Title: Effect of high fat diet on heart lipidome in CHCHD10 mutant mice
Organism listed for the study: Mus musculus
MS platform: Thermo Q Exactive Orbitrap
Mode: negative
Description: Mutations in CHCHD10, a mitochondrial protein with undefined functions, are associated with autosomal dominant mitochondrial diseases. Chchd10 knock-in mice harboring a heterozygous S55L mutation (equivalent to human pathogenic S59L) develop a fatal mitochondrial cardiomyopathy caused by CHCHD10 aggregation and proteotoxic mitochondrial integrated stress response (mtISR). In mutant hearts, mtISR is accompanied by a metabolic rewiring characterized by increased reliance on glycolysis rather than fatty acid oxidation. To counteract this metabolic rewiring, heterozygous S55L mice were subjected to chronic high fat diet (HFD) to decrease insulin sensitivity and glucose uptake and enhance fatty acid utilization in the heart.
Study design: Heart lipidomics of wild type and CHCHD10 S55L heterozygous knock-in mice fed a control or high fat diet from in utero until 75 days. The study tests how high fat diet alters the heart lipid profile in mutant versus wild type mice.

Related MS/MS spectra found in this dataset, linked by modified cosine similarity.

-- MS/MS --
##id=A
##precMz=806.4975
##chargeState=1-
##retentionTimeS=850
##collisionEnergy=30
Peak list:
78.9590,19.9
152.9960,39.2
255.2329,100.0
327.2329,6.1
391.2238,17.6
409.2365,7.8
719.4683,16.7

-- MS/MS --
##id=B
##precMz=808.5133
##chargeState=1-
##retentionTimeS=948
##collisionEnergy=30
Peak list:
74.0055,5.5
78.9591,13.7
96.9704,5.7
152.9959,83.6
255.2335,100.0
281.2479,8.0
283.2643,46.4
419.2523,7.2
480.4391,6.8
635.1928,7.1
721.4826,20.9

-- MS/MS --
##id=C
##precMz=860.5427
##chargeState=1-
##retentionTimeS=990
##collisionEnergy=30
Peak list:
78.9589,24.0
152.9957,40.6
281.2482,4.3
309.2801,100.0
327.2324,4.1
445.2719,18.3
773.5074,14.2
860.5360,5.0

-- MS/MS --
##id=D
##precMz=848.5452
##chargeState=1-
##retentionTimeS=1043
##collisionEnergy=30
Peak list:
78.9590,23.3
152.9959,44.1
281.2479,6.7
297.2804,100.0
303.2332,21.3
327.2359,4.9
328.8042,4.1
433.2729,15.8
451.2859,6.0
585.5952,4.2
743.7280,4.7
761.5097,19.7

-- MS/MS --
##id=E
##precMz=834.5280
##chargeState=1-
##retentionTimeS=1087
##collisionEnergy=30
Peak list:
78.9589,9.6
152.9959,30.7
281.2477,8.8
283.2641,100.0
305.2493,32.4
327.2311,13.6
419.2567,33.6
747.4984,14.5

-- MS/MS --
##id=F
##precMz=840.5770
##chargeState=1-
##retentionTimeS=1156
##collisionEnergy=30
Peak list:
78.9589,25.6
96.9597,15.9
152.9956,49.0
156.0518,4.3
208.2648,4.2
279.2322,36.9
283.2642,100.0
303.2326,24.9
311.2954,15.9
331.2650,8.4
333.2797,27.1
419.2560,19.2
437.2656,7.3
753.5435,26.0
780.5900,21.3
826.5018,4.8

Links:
E to C: +26.0146, +C2H2
E to D: +14.0172, +CH2
E to F: +6.0490, +H6
B to E: +26.0147, +C2H2
A to C: +54.0452, +C4H6

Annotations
E: Assigned ions: 419.2567 C21H40O6P-, 283.2641 C18H35O2-. Level 3: PS 40:6 | C46H78NO10P | [M-H]-. Only the total of carbons and double bonds is known.
C: Level 3: PS 20:1_22:6 | C48H80NO10P | [M-H]-.
D: [M-H]- of PS 41:6, C47H80NO10P. Confidence 0.98.
F: Fragments are those of a phosphatidylserine. Mass fits PS 18:0_22:3, C46H84NO10P, as [M-H]-.
B: Fragments: 721.4826 C41H70O8P-, 283.2643 C18H35O2-, 255.2335 C16H31O2-, 152.9959 C3H6O5P-. Ion formula C44H75NO10P-; adduct and structure open. Class: Glycerophospholipids. Confidence 0.99.
A: Fragment formulas: 409.2365 C19H38O7P-, 327.2329 C22H31O2-, 255.2329 C16H31O2-, 152.9960 C3H6O5P-, 78.9590 O3P-. PS 16:0_22:6, C44H74NO10P, [M-H]-; phosphatidylserine by its class-specific fragments.
